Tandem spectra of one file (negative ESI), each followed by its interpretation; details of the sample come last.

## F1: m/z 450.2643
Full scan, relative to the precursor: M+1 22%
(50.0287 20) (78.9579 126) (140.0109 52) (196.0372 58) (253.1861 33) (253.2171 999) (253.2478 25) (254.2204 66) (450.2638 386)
LPE 16:1, C21H42NO7P, [M-H]-; lysophosphatidylethanolamine by its class-specific fragments. Observed at 9.3 min. CE 40.
Assigned peaks: 450.2638 C21H41NO7P- precursor | 253.2171 C16H29O2- (C5H12NO5P lost) | 196.0372 C5H11NO5P- | 140.0109 C2H7NO4P- | 78.9579 O3P-

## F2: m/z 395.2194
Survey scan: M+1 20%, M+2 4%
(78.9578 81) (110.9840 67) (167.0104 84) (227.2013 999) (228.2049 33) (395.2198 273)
C18H36O7P-; most likely C18H37O7P as [M-H]-. No structure assigned. Class: Glycerophospholipids. Observed at 9.3 min. CE 40.
Assigned peaks: 395.2198 C18H36O7P- precursor | 227.2013 C14H27O2- (C4H9O5P lost) | 167.0104 C4H8O5P- | 110.9840 CH4O4P- | 78.9578 O3P-
Candidates for C18H37O7P [M-H]-, with the chance of each: CCCCCCCCCCCCCC(=O)OCC(O)COP(=O)(O)OC (in silico) 0.14 | (2-methoxy-3-phosphonooxypropyl) tetradecanoate, CCCCCCCCCCCCCC(=O)OCC(COP(=O)(O)O)OC 0.05 | CCCCCCCCCCCCCC(=O)OC(CO)COP(=O)(O)OC (in silico) 0.04 | none of these 0.77

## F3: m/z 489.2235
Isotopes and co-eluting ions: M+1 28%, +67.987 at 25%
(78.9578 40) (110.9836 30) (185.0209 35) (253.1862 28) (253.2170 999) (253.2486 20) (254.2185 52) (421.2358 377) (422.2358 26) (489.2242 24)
C21H39NaO9P-; most likely C20H39O7P as [M-H+HCOONa]-. No structure assigned. Class: Glycerophospholipids. Another ion of the same compound would help confirm this. Observed at 9.3 min. CE 40.
Assigned peaks: 489.2242 C21H39NaO9P- precursor | 421.2358 C20H38O7P- (CHNaO2 lost) | 253.2170 C16H29O2-

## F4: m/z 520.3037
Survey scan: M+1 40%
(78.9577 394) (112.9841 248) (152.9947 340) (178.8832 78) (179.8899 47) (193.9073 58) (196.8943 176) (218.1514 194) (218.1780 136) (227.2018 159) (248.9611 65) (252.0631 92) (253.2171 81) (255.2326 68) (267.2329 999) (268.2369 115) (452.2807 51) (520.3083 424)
C25H47NO8P-; most likely C25H48NO8P as [M-H]-. No structure assigned. Class: Glycerophospholipids. Observed at 9.3 min. CE 40.
Assigned peaks: 520.3083 C25H47NO8P- precursor | 267.2329 C17H31O2- | 255.2326 C16H31O2- | 253.2171 C16H29O2- | 252.0631 C8H15NO6P- | 227.2018 C14H27O2- | 152.9947 C3H6O5P- | 78.9577 O3P-
Candidates for C25H48NO8P [M-H]-, with the chance of each: CCCCCCCC=CCCCCCCCC(=O)OCC(O)COP(=O)(O)OCCNC(=O)CC 0.18 | none of these 0.82

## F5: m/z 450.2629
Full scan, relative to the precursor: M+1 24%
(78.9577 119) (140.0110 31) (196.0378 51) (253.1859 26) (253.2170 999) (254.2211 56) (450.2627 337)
[M-H]- of LPE 16:1, C21H42NO7P (rule-based lipid annotation). Observed at 9.3 min. CE 40.
Assigned peaks: 450.2627 C21H41NO7P- precursor | 253.2170 C16H29O2- (C5H12NO5P lost) | 196.0378 C5H11NO5P- | 78.9577 O3P-

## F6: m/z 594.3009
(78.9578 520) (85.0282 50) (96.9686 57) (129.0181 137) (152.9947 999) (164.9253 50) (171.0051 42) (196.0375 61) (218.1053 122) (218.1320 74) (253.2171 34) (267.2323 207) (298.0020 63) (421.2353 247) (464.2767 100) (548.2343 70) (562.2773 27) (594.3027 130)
C27H49NO11P-; most likely C27H50NO11P as [M-H]-. No structure assigned. Observed at 9.3 min. CE 40.
Assigned peaks: 594.3027 C27H49NO11P- precursor | 464.2767 C22H43NO7P- (C5H6O4 lost) | 421.2353 C20H38O7P- (C7H11NO4 lost) | 267.2323 C17H31O2- | 196.0375 C5H11NO5P- | 171.0051 C3H8O6P- | 152.9947 C3H6O5P- | 129.0181 C5H5O4- | 96.9686 H2O4P- | 85.0282 C4H5O2- | 78.9578 O3P-

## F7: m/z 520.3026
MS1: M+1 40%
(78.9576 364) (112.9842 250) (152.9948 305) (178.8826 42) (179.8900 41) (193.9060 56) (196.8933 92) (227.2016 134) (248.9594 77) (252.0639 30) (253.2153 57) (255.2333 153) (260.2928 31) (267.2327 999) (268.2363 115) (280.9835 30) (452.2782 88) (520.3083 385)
C25H47NO8P-; most likely C25H48NO8P as [M-H]-. No structure assigned. Observed at 9.3 min. CE 40.
Assigned peaks: 520.3083 C25H47NO8P- precursor | 452.2782 C21H43NO7P- (C4H4O lost) | 267.2327 C17H31O2- | 255.2333 C16H31O2- | 253.2153 C16H29O2- | 227.2016 C14H27O2- | 152.9948 C3H6O5P- | 78.9576 O3P-
Candidates for C25H48NO8P [M-H]-, with the chance of each: CCCCCCCC=CCCCCCCCC(=O)OCC(O)COP(=O)(O)OCCNC(=O)CC 0.18 | none of these 0.82

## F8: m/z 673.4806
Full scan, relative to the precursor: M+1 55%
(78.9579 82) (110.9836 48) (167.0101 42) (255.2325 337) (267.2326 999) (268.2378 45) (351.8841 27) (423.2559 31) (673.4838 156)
C37H70O8P-; most likely C37H71O8P as [M-H]-. No structure assigned. Class: Glycerophospholipids. Observed at 9.3 min. CE 40.
Assigned peaks: 673.4838 C37H70O8P- precursor | 267.2326 C17H31O2- | 255.2325 C16H31O2- | 167.0101 C4H8O5P- | 110.9836 CH4O4P- | 78.9579 O3P-
Candidates for C37H71O8P [M-H]-, with the chance of each: CCCCCCCC=CCCCCCCCC(=O)OC(COC(=O)CCCCCCCCCCCCCCC)COP(=O)(O)OC 0.16 | none of these 0.84

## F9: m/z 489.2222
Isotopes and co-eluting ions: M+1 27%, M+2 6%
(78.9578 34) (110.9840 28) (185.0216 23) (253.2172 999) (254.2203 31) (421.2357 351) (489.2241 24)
C21H39NaO9P-; most likely C20H39O7P as [M-H+HCOONa]-. No structure assigned. Another ion of the same compound would help confirm this. Observed at 9.3 min. CE 40.
Assigned peaks: 489.2241 C21H39NaO9P- precursor | 421.2357 C20H38O7P- (CHNaO2 lost) | 253.2172 C16H29O2-

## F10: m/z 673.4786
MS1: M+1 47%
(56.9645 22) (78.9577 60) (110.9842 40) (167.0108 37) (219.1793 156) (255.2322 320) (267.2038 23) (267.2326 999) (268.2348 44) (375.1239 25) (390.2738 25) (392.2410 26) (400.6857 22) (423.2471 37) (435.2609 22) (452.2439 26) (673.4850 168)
C37H70O8P-; most likely C37H71O8P as [M-H]-. No structure assigned. Class: Glycerophospholipids. Observed at 9.3 min. CE 40.
Assigned peaks: 673.4850 C37H70O8P- precursor | 267.2326 C17H31O2- | 255.2322 C16H31O2- | 110.9842 CH4O4P- | 78.9577 O3P-
Candidates for C37H71O8P [M-H]-, with the chance of each: CCCCCCCC=CCCCCCCCC(=O)OC(COC(=O)CCCCCCCCCCCCCCC)COP(=O)(O)OC 0.16 | none of these 0.84

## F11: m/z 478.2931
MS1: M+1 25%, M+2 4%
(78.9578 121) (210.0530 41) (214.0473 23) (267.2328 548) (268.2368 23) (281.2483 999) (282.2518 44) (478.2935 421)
lysophosphatidylethanolamine; LPE 18:1; C23H46NO7P; [M-H]-. The chain is known only by its carbons and double bonds. Observed at 9.3 min. CE 40.
Assigned peaks: 478.2935 C23H45NO7P- precursor | 281.2483 C18H33O2- (C5H12NO5P lost) | 267.2328 C17H31O2- | 210.0530 C6H13NO5P- | 78.9578 O3P-

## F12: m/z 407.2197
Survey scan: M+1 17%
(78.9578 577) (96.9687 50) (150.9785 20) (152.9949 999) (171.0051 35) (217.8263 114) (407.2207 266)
Lipid LPA 16:1 (C19H37O7P, [M-H]-); chains and positions are not fixed. Observed at 9.3 min. CE 40.
Assigned peaks: 407.2207 C19H36O7P- precursor | 152.9949 C3H6O5P- | 96.9687 H2O4P- | 78.9578 O3P-

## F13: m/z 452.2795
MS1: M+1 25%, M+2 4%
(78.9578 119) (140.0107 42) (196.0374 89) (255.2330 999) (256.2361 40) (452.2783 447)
Fragments are those of a lysophosphatidylethanolamine. Mass fits LPE 16:0, C21H44NO7P, as [M-H]-. Observed at 9.3 min. CE 40.
Assigned peaks: 452.2783 C21H43NO7P- precursor | 255.2330 C16H31O2- (C5H12NO5P lost) | 196.0374 C5H11NO5P- | 140.0107 C2H7NO4P- | 78.9578 O3P-

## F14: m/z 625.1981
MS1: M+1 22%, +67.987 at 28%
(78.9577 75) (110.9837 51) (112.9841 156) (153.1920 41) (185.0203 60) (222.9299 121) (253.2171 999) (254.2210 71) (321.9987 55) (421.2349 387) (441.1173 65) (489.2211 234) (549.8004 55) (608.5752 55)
Unknown. Observed at 9.4 min. CE 40.

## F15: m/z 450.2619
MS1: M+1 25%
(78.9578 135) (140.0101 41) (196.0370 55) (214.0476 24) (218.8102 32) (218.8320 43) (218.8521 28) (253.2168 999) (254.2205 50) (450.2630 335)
Lipid: LPE 16:1 (C21H42NO7P, [M-H]-). Double-bond position and branching are not determined. Observed at 9.4 min. CE 40.
Assigned peaks: 450.2630 C21H41NO7P- precursor | 253.2168 C16H29O2- (C5H12NO5P lost) | 196.0370 C5H11NO5P- | 140.0101 C2H7NO4P- | 78.9578 O3P-

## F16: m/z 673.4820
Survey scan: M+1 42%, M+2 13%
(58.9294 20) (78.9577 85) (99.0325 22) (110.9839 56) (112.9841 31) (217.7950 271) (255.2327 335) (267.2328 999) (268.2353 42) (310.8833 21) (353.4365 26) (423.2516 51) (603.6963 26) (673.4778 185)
C37H70O8P-; most likely C37H71O8P as [M-H]-. No structure assigned. Observed at 9.4 min. CE 40.
Assigned peaks: 673.4778 C37H70O8P- precursor | 423.2516 C20H40O7P- | 267.2328 C17H31O2- | 255.2327 C16H31O2- | 110.9839 CH4O4P- | 78.9577 O3P-
Candidates for C37H71O8P [M-H]-, with the chance of each: CCCCCCCC=CCCCCCCCC(=O)OC(COC(=O)CCCCCCCCCCCCCCC)COP(=O)(O)OC 0.16 | none of these 0.84

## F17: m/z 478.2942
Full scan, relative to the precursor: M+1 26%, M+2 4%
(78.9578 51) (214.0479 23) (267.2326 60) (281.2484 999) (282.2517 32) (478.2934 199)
Level 3: LPE 18:1 | C23H46NO7P | [M-H]-. The chain is known only by its carbons and double bonds. Observed at 9.4 min. CE 40.
Assigned peaks: 478.2934 C23H45NO7P- precursor | 281.2484 C18H33O2- (C5H12NO5P lost) | 267.2326 C17H31O2- | 78.9578 O3P-

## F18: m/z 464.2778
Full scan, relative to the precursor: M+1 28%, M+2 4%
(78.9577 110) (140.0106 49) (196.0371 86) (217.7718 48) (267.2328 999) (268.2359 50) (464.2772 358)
[M-H]- of LPE 17:1, C22H44NO7P (rule-based lipid annotation). The chain is known only by its carbons and double bonds. Observed at 9.4 min. CE 40.
Assigned peaks: 464.2772 C22H43NO7P- precursor | 267.2328 C17H31O2- (C5H12NO5P lost) | 196.0371 C5H11NO5P- | 140.0106 C2H7NO4P- | 78.9577 O3P-

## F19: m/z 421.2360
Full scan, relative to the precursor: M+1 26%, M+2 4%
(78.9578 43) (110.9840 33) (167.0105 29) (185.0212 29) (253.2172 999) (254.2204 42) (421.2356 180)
C20H38O7P-; most likely C20H39O7P as [M-H]-. No structure assigned. Class: Glycerophospholipids. Observed at 9.4 min. CE 40.
Assigned peaks: 421.2356 C20H38O7P- precursor | 253.2172 C16H29O2- (C4H9O5P lost) | 78.9578 O3P-
Candidates for C20H39O7P [M-H]-, with the chance of each: CCCCCCC=CCCCCCCCC(=O)OCC(O)COP(=O)(O)OC (in silico) 0.17 | CCCCCCC=CCCCCCCCC(=O)OC(CO)COP(=O)(O)OC (in silico) 0.04 | none of these 0.79

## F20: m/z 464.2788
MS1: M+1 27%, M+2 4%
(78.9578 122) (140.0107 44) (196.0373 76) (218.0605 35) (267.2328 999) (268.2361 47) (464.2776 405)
Lipid: LPE 17:1 (C22H44NO7P, [M-H]-). The chain is known only by its carbons and double bonds. Observed at 9.4 min. CE 40.
Assigned peaks: 464.2776 C22H43NO7P- precursor | 267.2328 C17H31O2- (C5H12NO5P lost) | 196.0373 C5H11NO5P- | 140.0107 C2H7NO4P- | 78.9578 O3P-

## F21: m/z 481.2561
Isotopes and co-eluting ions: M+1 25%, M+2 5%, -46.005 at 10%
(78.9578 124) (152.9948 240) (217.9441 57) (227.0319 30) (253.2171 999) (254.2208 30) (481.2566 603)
Lipid: LPG 16:1 (C22H43O9P, [M-H]-). Observed at 9.4 min. CE 40.
Assigned peaks: 481.2566 C22H42O9P- precursor | 253.2171 C16H29O2- | 152.9948 C3H6O5P- | 78.9578 O3P-

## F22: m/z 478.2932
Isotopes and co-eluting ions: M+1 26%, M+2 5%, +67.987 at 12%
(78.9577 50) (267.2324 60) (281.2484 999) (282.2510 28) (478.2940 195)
Lipid: LPE 18:1 (C23H46NO7P, [M-H]-). The chain is known only by its carbons and double bonds. Observed at 9.4 min. CE 40.
Assigned peaks: 478.2940 C23H45NO7P- precursor | 281.2484 C18H33O2- (C5H12NO5P lost) | 267.2324 C17H31O2- | 78.9577 O3P-

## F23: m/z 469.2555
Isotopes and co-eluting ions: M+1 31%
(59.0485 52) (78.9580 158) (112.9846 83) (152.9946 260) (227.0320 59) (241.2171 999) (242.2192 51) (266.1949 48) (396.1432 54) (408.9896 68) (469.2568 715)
lysophosphatidylglycerol; LPG 15:0; C21H43O9P; [M-H]-. Observed at 9.4 min. CE 40.
Assigned peaks: 469.2568 C21H42O9P- precursor | 241.2171 C15H29O2- | 152.9946 C3H6O5P- | 78.9580 O3P-

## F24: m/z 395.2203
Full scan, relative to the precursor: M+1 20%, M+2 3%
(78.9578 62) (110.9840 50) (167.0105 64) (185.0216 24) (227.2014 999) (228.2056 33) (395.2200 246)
C18H36O7P-; most likely C18H37O7P as [M-H]-. No structure assigned. Class: Glycerophospholipids. Observed at 9.4 min. CE 40.
Assigned peaks: 395.2200 C18H36O7P- precursor | 227.2014 C14H27O2- (C4H9O5P lost) | 167.0105 C4H8O5P- | 110.9840 CH4O4P- | 78.9578 O3P-
Candidates for C18H37O7P [M-H]-, with the chance of each: CCCCCCCCCCCCCC(=O)OCC(O)COP(=O)(O)OC (in silico) 0.14 | (2-methoxy-3-phosphonooxypropyl) tetradecanoate, CCCCCCCCCCCCCC(=O)OCC(COP(=O)(O)O)OC 0.05 | CCCCCCCCCCCCCC(=O)OC(CO)COP(=O)(O)OC (in silico) 0.04 | none of these 0.77

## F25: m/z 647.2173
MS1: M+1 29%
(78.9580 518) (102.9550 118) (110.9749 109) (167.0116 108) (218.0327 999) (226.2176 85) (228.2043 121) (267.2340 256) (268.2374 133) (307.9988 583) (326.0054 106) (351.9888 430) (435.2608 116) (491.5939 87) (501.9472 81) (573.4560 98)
Not annotated. Observed at 9.4 min. CE 40.

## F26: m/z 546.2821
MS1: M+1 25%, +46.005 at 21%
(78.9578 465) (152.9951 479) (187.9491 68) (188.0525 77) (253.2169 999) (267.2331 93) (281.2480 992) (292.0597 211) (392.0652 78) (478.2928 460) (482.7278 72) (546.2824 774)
Ion formula C24H46NNaO9P-; adduct and structure open. Class: Glycerophospholipids. Another ion of the same compound would help confirm this. Observed at 9.4 min. CE 40.
Assigned peaks: 546.2824 C24H46NNaO9P- precursor | 281.2480 C18H33O2- | 267.2331 C17H31O2- | 253.2169 C16H29O2- | 188.0525 C5H11NNaO5- | 78.9578 O3P-

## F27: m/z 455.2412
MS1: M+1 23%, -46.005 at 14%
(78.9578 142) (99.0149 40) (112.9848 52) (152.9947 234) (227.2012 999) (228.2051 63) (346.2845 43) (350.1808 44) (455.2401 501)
Ion formula C20H40O9P-; adduct and structure open. Class: Glycerophospholipids. Observed at 9.4 min. CE 40.
Assigned peaks: 455.2401 C20H40O9P- precursor | 227.2012 C14H27O2- | 152.9947 C3H6O5P- | 78.9578 O3P-

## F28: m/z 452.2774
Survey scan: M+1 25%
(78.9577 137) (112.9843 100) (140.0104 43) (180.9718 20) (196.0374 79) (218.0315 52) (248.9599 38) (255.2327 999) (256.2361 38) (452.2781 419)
LPE 16:0, C21H44NO7P, [M-H]-; lysophosphatidylethanolamine by its class-specific fragments. The spectrum gives chain length, not branching or attachment site. Observed at 9.5 min. CE 40.
Assigned peaks: 452.2781 C21H43NO7P- precursor | 255.2327 C16H31O2- (C5H12NO5P lost) | 196.0374 C5H11NO5P- | 140.0104 C2H7NO4P- | 78.9577 O3P-

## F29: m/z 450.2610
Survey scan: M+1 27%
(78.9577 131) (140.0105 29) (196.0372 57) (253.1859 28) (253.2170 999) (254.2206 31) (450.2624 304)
[M-H]- of LPE 16:1, C21H42NO7P (rule-based lipid annotation). Observed at 9.5 min. CE 40.
Assigned peaks: 450.2624 C21H41NO7P- precursor | 253.2170 C16H29O2- (C5H12NO5P lost) | 196.0372 C5H11NO5P- | 78.9577 O3P-

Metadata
Organism: Edwardsiella tarda
MS platform: Agilent 6470A
Time: 5 h
Medium: M9 minimal medium
Strain: ATCC 15947
Material: Bacterial cells
Treatment: exogenous L-arginine
This injection: chromatography: Normal phase; Agilent ZORBAX Eclipse Plus C18 (100 x 2.1 mm, 3.5 µm)
Project: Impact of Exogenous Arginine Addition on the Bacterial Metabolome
